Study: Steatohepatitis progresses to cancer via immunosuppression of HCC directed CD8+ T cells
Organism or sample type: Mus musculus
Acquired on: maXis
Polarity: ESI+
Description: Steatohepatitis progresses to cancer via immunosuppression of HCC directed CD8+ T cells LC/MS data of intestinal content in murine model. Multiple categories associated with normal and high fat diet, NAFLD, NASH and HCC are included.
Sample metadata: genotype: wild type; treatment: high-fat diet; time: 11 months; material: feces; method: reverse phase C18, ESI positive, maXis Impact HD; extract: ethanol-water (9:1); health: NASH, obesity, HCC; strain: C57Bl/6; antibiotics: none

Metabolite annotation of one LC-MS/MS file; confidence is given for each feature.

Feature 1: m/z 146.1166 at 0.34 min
strong (>30%): 146.1164 [precursor]
medium (5-30%): 84.0441 [C4H6NO+ loss of C3H10O] 84.0813 [C5H10N+ loss of C2H6O2] 87.0441 [C4H7O2+ loss of C3H9N] 102.0565 102.0912 [C5H12NO+ loss of C2H4O] 130.0492 130.0848 [C6H12NO2+ loss of CH4]
weak (<5%): 82.0526 82.0658 [C5H8N+ loss of C2H8O2] 85.0292 86.0966 [C5H12N+ loss of C2H4O2] 112.0816 126.0734 128.1087
Result: Composition C7H16NO2+; not identified further. Confidence 1.00.

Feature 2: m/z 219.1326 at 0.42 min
strong (>30%): 219.1330 [precursor]
medium (5-30%): 86.0962 [C5H12N+] 118.0863 [C5H12NO2+] 173.1255 201.1224 [C9H17N2O3+ loss of H2O]
weak (<5%): 75.0473 84.0438 [C4H6NO+] 98.9750 104.0505 106.0459 130.0653 [C9H8N+ loss of H11NO4] 132.0442 132.9581 140.0817 158.0591 167.0797 175.0823 177.0045 184.0614 198.0939 200.1025 201.0328
Result: Composition C9H19N2O4+; not identified further. Confidence 0.91.

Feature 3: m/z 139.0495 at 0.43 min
strong (>30%): 139.0495 [precursor]
medium (5-30%): 121.0393 [C6H5N2O+ loss of H2O] 121.0628
weak (<5%): 93.0427 95.0607 [C5H7N2+ loss of CO2] 98.9763 111.0669 116.9845 120.0401 137.0459
Result: C6H7N2O2+; most likely C6H6N2O2 as [M+H]+. No structure assigned. Confidence 0.99.
Candidates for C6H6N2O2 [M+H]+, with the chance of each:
Urocanic acid, O=C(O)C=Cc1cnc[nH]1, p=0.35
other, p=0.65

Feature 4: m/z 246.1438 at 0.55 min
strong (>30%): 183.1138 228.1338 [C10H18N3O3+ loss of H2O] 229.1168 [C10H17N2O4+ loss of NH3] 246.1452 [precursor]
medium (5-30%): 84.0451 [C4H6NO+] 84.0813 [C5H10N+] 86.0962 [C5H12N+] 101.0708 [C4H9N2O+] 113.0329 118.0843 129.0996 147.1106 157.0984 182.1303 184.1140 211.1082 [C10H15N2O3+ loss of H2O + NH3] 228.0838 230.1213
weak (<5%): 133.0497 [C5H9O4+] 138.0897 199.0944 227.0991
Result: C10H20N3O4+; most likely C10H19N3O4 as [M+H]+. No structure assigned. Confidence 0.95.
Candidates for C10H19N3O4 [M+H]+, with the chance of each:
Glutaminyl-Valine, CC(C)C(NC(=O)C(N)CCC(N)=O)C(=O)O, p=0.30
other, p=0.70

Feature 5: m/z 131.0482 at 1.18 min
strong (>30%): 103.0544 [C8H7+ loss of CO] 131.0498 [precursor]
medium (5-30%): 84.0435 84.9580 86.0972 88.9739 104.0597 121.9619
Result: Composition C9H7O+; not identified further. Confidence 1.00.
Candidates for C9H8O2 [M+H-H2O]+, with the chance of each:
Cinnamic acid, O=C(O)C=Cc1ccccc1, p=0.30
other, p=0.70

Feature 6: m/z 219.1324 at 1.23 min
strong (>30%): 219.1326 [precursor]
medium (5-30%): 86.0967 [C5H12N+] 132.1010 [C6H14NO2+ loss of C3H5NO2] 173.1274 [C8H17N2O2+ loss of CH2O2]
weak (<5%): 84.0821 98.9775 116.9853 126.0884 130.0872 [C6H12NO2+ loss of C3H7NO2] 132.9555 134.9945 143.1220 148.0916 159.0833 174.1321 177.0148 183.1199 183.2171 195.0187 198.0473 199.7909 201.1174
Result: C9H19N2O4+; most likely C9H18N2O4 as [M+H]+. No structure assigned. Class: Carboxylic acids and derivatives. Confidence 0.95.
Candidates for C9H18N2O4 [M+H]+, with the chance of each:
Serylleucine, CC(C)CC(NC(=O)C(N)CO)C(=O)O, p=0.20
CC(C)CC(NC(=O)C(O)CN)C(=O)O, p=0.19
other, p=0.61

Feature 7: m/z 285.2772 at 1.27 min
strong (>30%): 257.2467 [C16H33O2+ loss of C2H4] 285.2805 [precursor]
medium (5-30%): 107.0861 [C8H11+] 116.0674 125.0952 [C8H13O+] 129.1001 139.1053 140.1171 153.1272 [C10H17O+] 159.0726 163.1457 165.0536 169.0946 185.1177 187.1070 237.0709 237.2194 [C16H29O+ loss of C2H8O] 244.9480 258.2508 261.0762 275.2629 283.2689
Result: Composition C18H37O2+; not identified further. Class: Fatty Acyls. Confidence 0.97.
Candidates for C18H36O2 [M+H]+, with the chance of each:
ethyl hexadecanoate, CCCCCCCCCCCCCCCC(=O)OCC, p=0.26
stearic acid, CCCCCCCCCCCCCCCCCC(=O)O, p=0.10
other, p=0.64

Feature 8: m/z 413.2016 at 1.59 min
strong (>30%): 187.1066 [C8H15N2O3+] 413.2015
medium (5-30%): 126.0550 [C6H8NO2+] 186.0742 188.1099 199.1057 204.0869 [C8H14NO5+] 209.0905 [C10H13N2O3+] 227.0980 [C5H15N4O6+] 250.1293 [C10H20NO6+] 366.1421
weak (<5%): 84.0432 [C4H6NO+] 205.0895 251.1348 411.1943
Result: C18H29N4O7+; most likely C18H28N4O7 as [M+H]+. No structure assigned. Confidence 0.96.
Candidates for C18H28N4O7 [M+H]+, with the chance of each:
CC(NC(=O)C1CCCN1C(=O)C(CCC(=O)O)NC(=O)C1CCCN1)C(=O)O (in silico), p=0.16
other, p=0.84

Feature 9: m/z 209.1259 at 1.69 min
strong (>30%): 86.0970 [C5H12N+] 112.0857 129.1017 [C6H13N2O+ loss of C3H5NaO] 136.0761 [C8H10NO+ loss of CH8NNaO] 177.1189 209.1245 [precursor]
medium (5-30%): 84.0812 [C5H10N+] 87.1060 98.0626 98.0959 [C6H12N+] 102.0544 [C4H8NO2+] 113.0879 115.0851 116.0691 [C5H10NO2+ loss of C4H8NNa] 120.0789 [C6H11NNa+ loss of C3H7NO2] 130.0862 [C6H12NO2+ loss of C3H6NNa] 143.1150 147.1127 [C6H15N2O2+ loss of C3H3Na] 157.1094 171.1150 200.1224 204.1330
Result: Composition C9H18N2NaO2+; not identified further. Another ion of the same compound would help confirm this. Confidence 0.95.

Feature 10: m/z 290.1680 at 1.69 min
strong (>30%): 86.0960 [C5H12N+] 173.1272 [C8H17N2O2+] 201.1226 [C9H17N2O3+ loss of C3H7NO2]
medium (5-30%): 84.0824 87.0567 102.0551 [C4H8NO2+] 116.0727 118.0862 [C5H12NO2+] 128.1072 [C7H14NO+] 129.1032 130.0645 [C9H8N+] 130.0840 143.1170 [C7H15N2O+] 147.1116 [C6H15N2O2+] 171.1126 [C8H15N2O2+] 174.1329 187.1435 [C9H19N2O2+] 202.1230 203.1343 260.1428 272.1566 290.1716 [precursor]
Result: C12H24N3O5+; most likely C12H23N3O5 as [M+H]+. No structure assigned. Confidence 0.95.

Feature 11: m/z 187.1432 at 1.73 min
strong (>30%): 86.0966 [C5H12N+] 147.1118 [C6H15N2O2+ loss of C3H4] 187.1429 [precursor]
medium (5-30%): 84.0810 [C5H10N+] 129.1012 [C6H13N2O+ loss of C3H6O] 130.0857 [C6H12NO2+ loss of C3H7N]
Result: Composition C9H19N2O2+; not identified further. Possibly formed in the source. Confidence 0.97.

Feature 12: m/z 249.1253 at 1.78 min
strong (>30%): 104.0530 [C4H10NS+] 249.1245 [precursor]
medium (5-30%): 84.0802 [C5H10N+] 86.0956 [C5H12N+] 105.0565 110.0711 118.0856 [C5H12NO2+] 129.1003 136.0756 [C8H10NO+] 156.0750 175.1150 201.1191 203.1208 [C9H19N2OS+ loss of CH2O2]
weak (<5%): 120.0805 [C8H10N+] 147.1138 158.0962
Result: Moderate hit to met-val, CSCCC(N)C(=O)NC(C(=O)O)C(C)C; C10H20N2O3S as [M+H]+. The formula is firmer than the structure.

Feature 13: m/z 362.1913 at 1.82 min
strong (>30%): 86.0965 [C5H12N+] 215.1394 [C10H19N2O3+] 243.1323 [C11H19N2O4+] 362.1905 [precursor]
medium (5-30%): 84.0805 [C5H10N+] 110.0716 [C5H8N3+] 116.0704 [C5H10NO2+] 120.0661 [C4H10NO3+] 129.1021 [C6H13N2O+] 130.1060 175.1142 213.0856 [C9H13N2O4+] 216.1410 231.0947 244.1361 249.1025 344.1829 [C15H26N3O6+ loss of H2O] 357.1915 360.1706 360.1945 360.2672 360.6913
Result: C15H28N3O7+; most likely C15H27N3O7 as [M+H]+. No structure assigned. Confidence 0.97.

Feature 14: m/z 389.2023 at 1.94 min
strong (>30%): 86.0965 [C5H12N+] 132.1019 [C6H14NO2+] 187.1069 [C8H15N2O3+] 197.1269 [C10H17N2O2+] 244.1626 371.1907 [C16H27N4O6+ loss of H2O] 372.1816 387.2194 387.2749 389.2028 [precursor]
medium (5-30%): 84.0807 [C5H10N+] 102.0554 [C4H8NO2+] 110.0718 [C5H8N3+] 129.0642 129.1017 [C6H13N2O+] 136.0755 [C8H10NO+] 201.1214 [C9H17N2O3+] 203.1016 [C8H15N2O4+] 212.1022 [C9H14N3O3+] 240.0963 [C10H14N3O4+] 241.0832 [C13H11N3O2+•] 243.1345 [C11H19N2O4+]
Result: C16H29N4O7+; most likely C16H28N4O7 as [M+H]+. No structure assigned. Confidence 0.97.

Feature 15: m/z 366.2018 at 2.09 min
strong (>30%): 86.0971 [C5H12N+] 120.0796 [C8H10N+] 136.0748 [C8H10NO+] 247.1420 [C14H19N2O2+] 249.1591 [C14H21N2O2+] 277.1526 [C15H21N2O3+ loss of C3H7NO2] 366.2018 [precursor]
medium (5-30%): 116.0701 [C5H10NO2+] 119.0494 [C8H7O+] 129.1015 [C6H13N2O+] 137.0813 [C5H13O4+] 217.1337 [C13H17N2O+] 219.1451 237.1195 249.1237 [C13H17N2O3+] 250.1607 253.1153 267.1369 276.1291 278.1534 348.1905 [C18H26N3O4+ loss of H2O] 364.1750
Result: C18H28N3O5+; most likely C18H27N3O5 as [M+H]+. No structure assigned. Confidence 0.95.

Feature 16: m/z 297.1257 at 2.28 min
strong (>30%): 120.0801 [C8H10N+] 297.1242 [precursor]
medium (5-30%): 84.0791 86.0972 [C5H12N+] 121.0851 129.1033 136.0745 [C8H10NO+] 150.0553 [C8H8NO2+]
Result: [M+H]+ of C14H20N2O3S. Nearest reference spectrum H-Phe-Met-OH, CSCCC(NC(=O)C(N)Cc1ccccc1)C(=O)O; the fit is partial, so an isomer is as likely.

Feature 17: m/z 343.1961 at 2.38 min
strong (>30%): 86.0960 [C5H12N+] 116.0699 [C5H10NO2+] 129.1015 [C6H13N2O+] 227.1734 [C12H23N2O2+] 229.1526 [C11H21N2O3+] 239.1371 [C12H19N2O3+] 309.1438 326.1702 [C15H24N3O5+ loss of NH3]
medium (5-30%): 84.0811 [C5H10N+] 110.0692 120.0799 [C8H10N+] 136.0752 [C8H10NO+] 143.1184 [C7H15N2O+] 147.0761 [C5H11N2O3+] 158.0884 175.1176 [C6H15N4O2+] 183.1105 199.1794 [C11H23N2O+] 201.1233 [C9H17N2O3+] 237.1213 [C12H17N2O3+] 267.1273 327.1710
Result: C15H27N4O5+; most likely C15H26N4O5 as [M+H]+. No structure assigned. Confidence 0.92.

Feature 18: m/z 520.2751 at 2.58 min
strong (>30%): 120.0790 203.1006 350.1694 [C17H24N3O5+] 520.2768 [precursor]
medium (5-30%): 143.1161 171.1132 [C8H15N2O2+] 204.1022 217.1295 [C8H17N4O3+] 228.1317 229.1534 [C11H21N2O3+] 245.1254 318.1761 [C12H24N5O5+] 351.1754 409.2069 [C19H29N4O6+] 517.2536 517.2952 517.7709 518.2856 518.7687
weak (<5%): 86.0967 [C5H12N+] 136.0747 [C8H10NO+] 389.1398
Result: C25H38N5O7+; most likely C25H37N5O7 as [M+H]+. No structure assigned. Class: Polypeptides. Confidence 0.94.

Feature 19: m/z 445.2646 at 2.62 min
strong (>30%): 86.0963 [C5H12N+] 203.1362 215.1376 [C10H19N2O3+] 229.1528 [C11H21N2O3+] 243.1341 [C11H19N2O4+] 445.2653 [precursor]
medium (5-30%): 116.0688 120.0804 [C8H10N+] 136.0748 [C8H10NO+] 187.1111 [C13H15O+] 197.1279 [C10H17N2O2+] 201.1202 217.1504 231.1656 274.1695 284.1921 328.1879 355.2299 356.2147 [C17H30N3O5+ loss of C3H7NO2] 427.2523 [C20H35N4O6+ loss of H2O] 443.2466 443.2796
Result: C20H37N4O7+; most likely C20H36N4O7 as [M+H]+. No structure assigned. Confidence 0.93.

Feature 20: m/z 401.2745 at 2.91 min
strong (>30%): 86.0966 [C5H12N+] 229.1533 [C11H21N2O3+] 401.2719 [precursor]
medium (5-30%): 84.0799 [C5H10N+] 116.0704 [C5H10NO2+] 120.0805 [C8H10N+] 129.1019 [C6H13N2O+] 136.0744 [C8H10NO+] 143.1152 171.1113 [C8H15N2O2+] 199.1789 [C11H23N2O+] 215.1362 227.1753 [C12H23N2O2+] 230.1546 231.1653 253.1945 267.1096 270.1808 [C13H24N3O3+] 284.1921 324.2200 399.1983 399.2542
Result: C19H37N4O5+; most likely C19H36N4O5 as [M+H]+. No structure assigned. Confidence 0.91.

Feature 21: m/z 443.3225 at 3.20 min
strong (>30%): 86.0965 [C5H12N+] 120.0803 [C8H10N+] 185.1634 [C10H21N2O+] 213.1605 [C11H21N2O2+] 231.1689 [C11H23N2O3+] 326.2438 [C17H32N3O3+] 441.3081 443.3220 [precursor]
medium (5-30%): 136.0772 159.0929 173.1274 [C8H17N2O2+] 197.1282 [C10H17N2O2+] 199.1412 199.1809 [C11H23N2O+] 217.1561 [C13H19N3+•] 227.1734 [C12H23N2O2+] 229.1530 [C11H21N2O3+] 245.1875 277.1143 298.2449 327.2474 441.2463
Result: C22H43N4O5+; most likely C22H42N4O5 as [M+H]+. No structure assigned. Confidence 0.95.

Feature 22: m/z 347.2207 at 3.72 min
strong (>30%): 329.2105 [C21H29O3+ loss of H2O] 347.2205 [precursor]
medium (5-30%): 145.0997 [C11H13+] 157.0995 159.1164 [C12H15+] 160.1237 161.1328 [C12H17+] 163.1158 171.1156 [C13H15+] 173.1345 233.1170 [C14H17O3+] 253.1948 [C19H25+ loss of C2H6O4] 254.2003 271.2051 [C19H27O+ loss of C2H4O3] 272.2134 273.2208 [C19H29O+ loss of C2H2O3] 283.2026 311.2044 328.1241 330.2120 331.2212
weak (<5%): 300.1259
Result: Composition C21H31O4+; not identified further. Confidence 1.00.

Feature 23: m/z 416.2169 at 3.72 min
strong (>30%): 126.0903 [C7H12NO+] 154.0860 [C8H12NO2+] 301.1541 [C17H21N2O3+] 416.2173 [precursor]
medium (5-30%): 86.0968 [C5H12N+] 116.0701 [C5H10NO2+] 155.0880 182.1144 [C5H16N3O4+] 215.0828 273.1576 [C16H21N2O2+] 302.1562 303.1645 414.2314 414.2780
weak (<5%): 84.0803 [C5H10N+] 119.0842 [C9H11+] 301.1051 [C17H17O5+] 414.3145 414.6773
Result: C22H30N3O5+; most likely C22H29N3O5 as [M+H]+. No structure assigned. Confidence 0.92.

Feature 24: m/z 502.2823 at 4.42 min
strong (>30%): 502.2843 [precursor]
medium (5-30%): 86.0971 [C5H12N+] 104.0538 [C4H10NS+] 144.0807 [C10H10N+] 161.1067 [C10H13N2+] 183.1477 201.1057 [C9H17N2OS+] 211.1434 [C11H19N2O2+] 229.0986 274.1895 [C16H24N3O+] 342.1843 369.2350 [C23H33N2S+] 371.2419 485.2117
weak (<5%): 173.1329 [C13H17+] 183.1127 [C9H15N2O2+] 215.1424 [C15H19O+] 261.1272 319.1768 372.2442 387.2421 [C18H35N4O3S+] 500.3755
Result: C26H40N5O3S+; most likely C26H39N5O3S as [M+H]+. No structure assigned. Confidence 0.93.
Candidates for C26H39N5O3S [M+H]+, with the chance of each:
CCC(C)C(NC(=O)C1CCCN1C(=O)C(N)CCSC)C(=O)NCCc1c[nH]c2ccccc12 (in silico), p=0.12
CSCCC(N)C(=O)N1CCCC1C(=O)NC(CC(C)C)C(=O)NCCc1c[nH]c2ccccc12 (in silico), p=0.06
other, p=0.82

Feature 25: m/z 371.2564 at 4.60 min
strong (>30%): 371.2580 [precursor]
medium (5-30%): 159.1157 [C12H15+] 353.2470 [C24H33O2+ loss of H2O] 354.2502 355.2600
weak (<5%): 95.0855 [C7H11+] 133.1000 [C10H13+] 145.1003 [C11H13+] 147.1159 [C11H15+] 171.1144 173.1328 [C13H17+] 183.1155 [C14H15+] 185.1313 [C14H17+] 197.1320 [C15H17+] 209.1325 [C16H17+] 211.1485 [C16H19+] 237.1622 [C18H21+] 255.1735 259.1669 [C17H23O2+] 335.2350 [C24H31O+ loss of 2 H2O] 351.2278 352.2405
Result: Level 3: related to the [M+H-2H2O]+ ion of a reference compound, CC(CCCC(=O)O)C1CCC2C3C(O)CC4CC(O)CCC4(C)C3CC(O)C12C, with -CH4 (-16.0313 Da). Ion formula C24H35O3+. The scaffold is a hypothesis.
